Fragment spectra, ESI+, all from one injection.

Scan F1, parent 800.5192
86.0952	58
146.9818	786 = C2H5NaO4P+
164.9928	30
184.0730	865
185.0791	42
441.2502	27
463.2213	44 = C23H37NaO6P+
464.2246	30
500.3182	31
522.2949	32
595.4718	273
596.4734	125
597.4853	36
617.4560	834
618.4568	325
619.4610	99
620.4569	28
736.5416	34
741.3514	31
741.4468	600 = C41H67NaO8P+ (C3H9N lost)
742.4489	298
743.4510	90
798.6032	31
800.5201	999 = precursor
Annotation: Ion formula C44H76NNaO8P+; adduct and structure open. Likely class: Glycerophospholipids. It comes off at 599 s.

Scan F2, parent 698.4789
109.1028	55
121.1015	100 = C9H13+
205.1930	119
304.2662	97
335.2583	215 = C21H35O3+
336.2610	88
365.1026	76
557.4581	999 = C36H61O4+
558.4587	323
559.4631	97
Annotation: Fragments are those of a phosphatidylethanolamine. Mass fits PE 33:4, C38H68NO8P, as [M+H]+. It comes off at 593 s.

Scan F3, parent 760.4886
95.0874	32
120.9657	379
138.9758	40
145.9968	63
164.0084	999 = C2H8NNaO4P+
165.0126	43
182.0165	63
184.0732	734
185.0794	40
263.2376	62 = C18H31O+
365.1038	48
437.2097	60 = C23H34O6P+
438.2039	34
439.2232	48
597.4885	566 = C39H65O4+
598.4926	225
599.4903	88
619.4714	919
620.4741	336
621.4814	96
637.4826	68
638.4886	36
717.4488	553 = C39H67NaO8P+ (C2H5N lost)
718.4495	198
719.4514	64
758.0205	35
758.5679	66
760.4901	767 = precursor
Annotation: Ion formula C41H72NNaO8P+; adduct and structure open. Likely class: Glycerophospholipids. It comes off at 607 s.

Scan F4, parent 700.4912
85.1025	47
203.0554	56
225.2197	48
339.2894	72 = C21H39O3+
365.1064	147
559.4713	999 = C36H63O4+
560.4749	495
561.4742	62
698.4509	66
Annotation: Fragments are those of a phosphatidylethanolamine. Mass fits PE 33:3, C38H70NO8P, as [M+H]+. Sum composition; the individual chains are not resolved. It comes off at 617 s.

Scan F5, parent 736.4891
109.1011	46 = C8H13+
120.9657	210
123.1164	55 = C9H15+
135.1162	37
145.9993	26
149.1311	32
164.0080	677 = C2H8NNaO4P+
182.0179	31
226.9520	24
261.2215	22
263.2401	49
306.2783	46 = C20H36NO+
365.1095	60
415.2197	28
433.2249	36
437.2057	30
573.4880	430 = C37H65O4+
574.4933	149
575.4983	35
595.4694	481 = C37H64NaO4+
596.4733	196
597.4778	69
599.5036	999
600.5068	272
614.4900	28
693.4465	321 = C37H67NaO8P+ (C2H5N lost)
694.4458	130
736.4866	543 = precursor
Annotation: Likely formula C39H72NO8P ([M+Na]+, ion C39H72NNaO8P+). Likely class: Glycerophospholipids. It comes off at 788 s.

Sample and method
Source given for the study: food metagenome
Instrument: maXis
Study design: A broad survey of food and beverage samples (plant, animal, fungal, complex foods and drinks) profiled by untargeted LC-MS/MS after a standard ethanol extraction. The design is a reference catalogue of many food types rather than a controlled intervention.
Food category: food_source_plant
Extract: ethanol-water (19:1)
Method: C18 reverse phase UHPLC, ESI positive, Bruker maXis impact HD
Setting: solid material, frozen
Material: Refried_beans
Study: GFOP - Food - Beverage - Data set 1
